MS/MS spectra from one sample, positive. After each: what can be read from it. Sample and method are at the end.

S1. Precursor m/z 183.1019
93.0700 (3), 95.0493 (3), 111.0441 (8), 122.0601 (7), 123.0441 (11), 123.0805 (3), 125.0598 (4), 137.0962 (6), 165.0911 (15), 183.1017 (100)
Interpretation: Ion formula C10H15O3+; adduct and structure open. Confidence 1.00. Eluted at 3.1 min.
Fragment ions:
93.0700: C7H9+ loss of C3H6O3
95.0493: C6H7O+ loss of C4H8O2
111.0441: C6H7O2+ loss of C4H8O
123.0441: C7H7O2+ loss of C3H8O
123.0805: C8H11O+ loss of C2H4O2
125.0598: C7H9O2+ loss of C3H6O
137.0962: C9H13O+ loss of CH2O2
165.0911: C10H13O2+ loss of H2O
183.1017: precursor

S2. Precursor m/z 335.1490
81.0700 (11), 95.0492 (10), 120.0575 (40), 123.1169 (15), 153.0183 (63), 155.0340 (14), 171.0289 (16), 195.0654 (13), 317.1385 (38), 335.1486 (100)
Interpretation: C18H23O6+; most likely C18H22O6 as [M+H]+. No structure assigned. Confidence 0.96. Eluted at 3.1 min.
Fragment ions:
81.0700: C6H9+
95.0492: C6H7O+
120.0575: C8H8O+•
123.1169: C9H15+
153.0183: C7H5O4+
155.0340: C7H7O4+
171.0289: C7H7O5+
195.0654: C10H11O4+
317.1385: C18H21O5+ loss of H2O
335.1486: precursor

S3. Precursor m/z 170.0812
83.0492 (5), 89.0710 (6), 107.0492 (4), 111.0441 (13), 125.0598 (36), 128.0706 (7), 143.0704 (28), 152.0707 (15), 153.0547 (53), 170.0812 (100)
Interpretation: Ion formula C8H12NO3+; adduct and structure open. Confidence 0.97. Eluted at 3.1 min.
Fragment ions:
83.0492: C5H7O+ loss of C3H5NO2
107.0492: C7H7O+ loss of CH5NO2
111.0441: C6H7O2+ loss of C2H5NO
125.0598: C7H9O2+ loss of CH3NO
128.0706: C6H10NO2+ loss of C2H2O
143.0704: C7H11O3+ loss of HCN
152.0707: C8H10NO2+ loss of H2O
153.0547: C8H9O3+ loss of NH3
170.0812: precursor

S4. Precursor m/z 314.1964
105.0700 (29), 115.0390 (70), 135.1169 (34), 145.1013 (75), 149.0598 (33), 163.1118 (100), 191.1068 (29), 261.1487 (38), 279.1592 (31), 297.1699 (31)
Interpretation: Ion formula C16H28NO5+; adduct and structure open. Confidence 1.00. Eluted at 3.0 min.
Fragment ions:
105.0700: C8H9+
115.0390: C5H7O3+
135.1169: C10H15+
145.1013: C11H13+
149.0598: C9H9O2+
163.1118: C11H15O+
261.1487: C16H21O3+ loss of 2 H2O + NH3
279.1592: C16H23O4+ loss of H2O + NH3
297.1699: C16H25O5+ loss of NH3

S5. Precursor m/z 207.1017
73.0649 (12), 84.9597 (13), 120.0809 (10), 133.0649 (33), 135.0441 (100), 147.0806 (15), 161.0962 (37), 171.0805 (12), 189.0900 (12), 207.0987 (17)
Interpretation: Formula only (level 4): ion C12H15O3+; adduct uncertain. Eluted at 3.2 min.
Fragment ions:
73.0649: C4H9O+
133.0649: C9H9O+ loss of C3H6O2
135.0441: C8H7O2+ loss of C4H8O
147.0806: C10H11O+ loss of C2H4O2
161.0962: C11H13O+ loss of CH2O2
171.0805: C12H11O+ loss of 2 H2O

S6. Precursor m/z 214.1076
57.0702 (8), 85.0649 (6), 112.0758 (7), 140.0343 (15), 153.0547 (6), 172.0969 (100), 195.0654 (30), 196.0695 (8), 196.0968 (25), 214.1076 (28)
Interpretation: C10H16NO4+; most likely C10H15NO4 as [M+H]+. No structure assigned. Confidence 0.92. Eluted at 3.1 min.
Fragment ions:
57.0702: C4H9+
85.0649: C5H9O+
112.0758: C6H10NO+
140.0343: C6H6NO3+ loss of C4H10O
153.0547: C8H9O3+ loss of C2H7NO
172.0969: C8H14NO3+ loss of C2H2O
196.0968: C10H14NO3+ loss of H2O
214.1076: precursor

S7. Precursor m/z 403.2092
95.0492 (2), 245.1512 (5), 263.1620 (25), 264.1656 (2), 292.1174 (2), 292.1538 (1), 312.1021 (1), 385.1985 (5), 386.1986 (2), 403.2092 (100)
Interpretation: C21H32NaO6+; most likely C21H32O6 as [M+Na]+. No structure assigned. Confidence 0.95. Eluted at 3.0 min.
Fragment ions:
95.0492: C6H7O+
245.1512: C14H22NaO2+
263.1620: C14H24NaO3+
385.1985: C21H30NaO5+ loss of H2O
403.2092: precursor

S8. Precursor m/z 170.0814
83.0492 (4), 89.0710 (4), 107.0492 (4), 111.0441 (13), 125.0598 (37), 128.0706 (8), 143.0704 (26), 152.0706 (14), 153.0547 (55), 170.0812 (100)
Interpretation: Ion formula C8H12NO3+; adduct and structure open. Confidence 0.97. Eluted at 3.0 min.
Fragment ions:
83.0492: C5H7O+ loss of C3H5NO2
107.0492: C7H7O+ loss of CH5NO2
111.0441: C6H7O2+ loss of C2H5NO
125.0598: C7H9O2+ loss of CH3NO
128.0706: C6H10NO2+ loss of C2H2O
143.0704: C7H11O3+ loss of HCN
152.0706: C8H10NO2+ loss of H2O
153.0547: C8H9O3+ loss of NH3
170.0812: precursor

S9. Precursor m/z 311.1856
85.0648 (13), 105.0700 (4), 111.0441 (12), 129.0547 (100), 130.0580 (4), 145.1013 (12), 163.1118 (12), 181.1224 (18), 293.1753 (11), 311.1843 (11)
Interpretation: Ion formula C17H27O5+; adduct and structure open. Confidence 0.94. Eluted at 3.2 min.
Fragment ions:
85.0648: C5H9O+
105.0700: C8H9+
111.0441: C6H7O2+
129.0547: C6H9O3+
145.1013: C11H13+
163.1118: C11H15O+
181.1224: C11H17O2+
293.1753: C17H25O4+ loss of H2O
311.1843: precursor

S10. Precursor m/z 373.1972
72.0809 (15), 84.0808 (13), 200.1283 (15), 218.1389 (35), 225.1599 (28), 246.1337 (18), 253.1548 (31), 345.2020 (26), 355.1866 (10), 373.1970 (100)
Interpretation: C17H29N2O7+; most likely C17H28N2O7 as [M+H]+. No structure assigned. Confidence 0.85. Eluted at 3.1 min.
Fragment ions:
72.0809: C4H10N+
84.0808: C5H10N+
200.1283: C10H18NO3+
218.1389: C10H20NO4+
225.1599: C12H21N2O2+
246.1337: C11H20NO5+
253.1548: C13H21N2O3+
345.2020: C16H29N2O6+ loss of CO
355.1866: C17H27N2O6+ loss of H2O
373.1970: precursor

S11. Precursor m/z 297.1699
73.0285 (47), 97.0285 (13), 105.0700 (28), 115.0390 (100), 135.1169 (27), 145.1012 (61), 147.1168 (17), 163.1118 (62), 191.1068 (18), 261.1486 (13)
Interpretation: Ion formula C16H25O5+; adduct and structure open. Confidence 0.93. Eluted at 3.1 min.
Fragment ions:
73.0285: C3H5O2+
97.0285: C5H5O2+
105.0700: C8H9+
115.0390: C5H7O3+
135.1169: C10H15+
145.1012: C11H13+
147.1168: C11H15+
163.1118: C11H15O+
191.1068: C12H15O2+
261.1486: C16H21O3+ loss of 2 H2O

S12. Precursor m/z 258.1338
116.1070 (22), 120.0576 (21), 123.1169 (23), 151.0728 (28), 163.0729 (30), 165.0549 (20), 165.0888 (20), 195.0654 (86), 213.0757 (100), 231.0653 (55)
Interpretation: Ion formula C12H20NO5+; adduct and structure open. Confidence 0.97. Eluted at 2.9 min.
Fragment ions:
120.0576: C8H8O+•
123.1169: C9H15+
165.0549: C9H9O3+ loss of C3H11NO2
195.0654: C10H11O4+ loss of C2H9NO
213.0757: C10H13O5+ loss of C2H7N

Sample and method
Organism: Alternaria
Instrument: Q Exactive
Study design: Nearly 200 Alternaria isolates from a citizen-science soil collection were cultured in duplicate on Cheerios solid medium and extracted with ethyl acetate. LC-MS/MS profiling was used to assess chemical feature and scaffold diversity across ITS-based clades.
Time: 3 weeks
Material: fungal culture extract
Extract: ethyl acetate
Method: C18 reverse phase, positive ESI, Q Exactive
Title: Chemical and Genetic Fungal Diversity
Tags: LCMS, ALTERNARIA
